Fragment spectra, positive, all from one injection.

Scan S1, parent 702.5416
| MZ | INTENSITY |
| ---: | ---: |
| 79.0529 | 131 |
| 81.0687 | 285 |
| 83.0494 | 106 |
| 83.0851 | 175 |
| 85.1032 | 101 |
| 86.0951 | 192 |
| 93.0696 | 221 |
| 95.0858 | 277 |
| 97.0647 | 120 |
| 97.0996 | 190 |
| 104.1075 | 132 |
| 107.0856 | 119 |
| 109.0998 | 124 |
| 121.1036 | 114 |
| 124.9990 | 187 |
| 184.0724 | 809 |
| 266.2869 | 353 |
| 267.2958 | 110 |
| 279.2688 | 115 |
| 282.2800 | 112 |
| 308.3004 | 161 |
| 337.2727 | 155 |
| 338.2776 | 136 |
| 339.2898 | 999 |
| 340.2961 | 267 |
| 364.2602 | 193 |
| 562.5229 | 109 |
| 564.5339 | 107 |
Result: The ion is C39H77NO7P+. Likely class: Glycerophospholipids. Estimated probability 0.98. Retention 8.1 min.
Peak assignments: 562.5229 C36H68NO3+ | 339.2898 C21H39O3+ | 337.2727 C21H37O3+ | 282.2800 C18H36NO+ | 279.2688 C19H35O+ | 266.2869 C18H36N+ | 109.0998 C8H13+ | 107.0856 C8H11+ | 104.1075 C5H14NO+ | 97.0996 C7H13+ | 97.0647 C6H9O+ | 95.0858 C7H11+ | 93.0696 C7H9+ | 86.0951 C5H12N+ | 83.0851 C6H11+ | 83.0494 C5H7O+ | 81.0687 C6H9+ | 79.0529 C6H7+

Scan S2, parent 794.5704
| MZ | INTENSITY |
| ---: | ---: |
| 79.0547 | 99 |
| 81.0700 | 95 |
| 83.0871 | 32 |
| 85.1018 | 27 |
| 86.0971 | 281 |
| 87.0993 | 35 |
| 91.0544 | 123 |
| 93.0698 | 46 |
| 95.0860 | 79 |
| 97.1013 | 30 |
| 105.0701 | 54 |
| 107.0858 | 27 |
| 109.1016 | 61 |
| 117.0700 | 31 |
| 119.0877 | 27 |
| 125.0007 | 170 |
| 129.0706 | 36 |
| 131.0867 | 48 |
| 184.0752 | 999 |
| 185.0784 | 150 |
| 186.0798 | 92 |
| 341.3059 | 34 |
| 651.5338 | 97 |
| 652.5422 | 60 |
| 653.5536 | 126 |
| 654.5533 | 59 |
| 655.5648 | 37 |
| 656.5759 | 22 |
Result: The ion is C45H81NO8P+. Likely class: Glycerophospholipids. Estimated probability 0.99. Retention 8.1 min.
Peak assignments: 653.5536 C43H73O4+ | 652.5422 C39H75NO4P+ | 131.0867 C10H11+ | 109.1016 C8H13+ | 105.0701 C8H9+ | 95.0860 C7H11+ | 93.0698 C7H9+ | 91.0544 C7H7+ | 86.0971 C5H12N+ | 81.0700 C6H9+ | 79.0547 C6H7+

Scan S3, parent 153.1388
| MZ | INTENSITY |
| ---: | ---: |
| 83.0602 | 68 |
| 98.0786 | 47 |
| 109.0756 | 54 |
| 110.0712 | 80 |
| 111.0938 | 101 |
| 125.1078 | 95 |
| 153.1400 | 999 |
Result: The ion is C9H17N2+. Estimated probability 1.00. Retention 8.4 min.
Peak assignments: 153.1400 C9H17N2+ (precursor) | 125.1078 C7H13N2+ | 111.0938 C6H11N2+ | 109.0756 C6H9N2+ | 83.0602 C4H7N2+

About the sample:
Instrument: maXis
Preparation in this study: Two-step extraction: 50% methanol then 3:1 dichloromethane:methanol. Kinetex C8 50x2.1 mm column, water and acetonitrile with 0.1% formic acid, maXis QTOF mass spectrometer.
Run details: run type: pooled QC
Study: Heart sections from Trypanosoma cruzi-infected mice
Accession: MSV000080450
